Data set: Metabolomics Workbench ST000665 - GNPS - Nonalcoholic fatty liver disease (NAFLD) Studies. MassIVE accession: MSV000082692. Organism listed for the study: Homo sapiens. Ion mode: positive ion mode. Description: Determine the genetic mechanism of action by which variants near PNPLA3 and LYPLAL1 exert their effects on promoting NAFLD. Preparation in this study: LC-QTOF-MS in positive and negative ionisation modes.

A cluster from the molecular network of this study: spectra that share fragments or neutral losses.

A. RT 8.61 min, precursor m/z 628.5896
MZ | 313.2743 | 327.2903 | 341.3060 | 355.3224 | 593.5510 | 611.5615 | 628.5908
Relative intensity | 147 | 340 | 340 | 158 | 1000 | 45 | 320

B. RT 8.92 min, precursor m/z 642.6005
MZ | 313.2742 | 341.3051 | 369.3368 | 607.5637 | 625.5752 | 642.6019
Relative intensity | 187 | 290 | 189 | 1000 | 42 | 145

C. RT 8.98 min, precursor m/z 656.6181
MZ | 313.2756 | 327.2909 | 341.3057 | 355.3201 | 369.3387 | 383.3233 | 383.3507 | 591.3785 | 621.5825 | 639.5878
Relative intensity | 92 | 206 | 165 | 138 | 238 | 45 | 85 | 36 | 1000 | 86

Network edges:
C - A: 28.0285 (+C2H4)
C - B: 14.0176 (+CH2)

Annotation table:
A: Lipid: DG 35:0 (C38H74O5, [M+NH4]+).
C: Fragments are those of a diacylglycerol. Mass fits DG 37:0, C40H78O5, as [M+NH4]+.
B: Level 3: DG 36:0 | C39H76O5 | [M+NH4]+. Sum composition; the individual chains are not resolved.
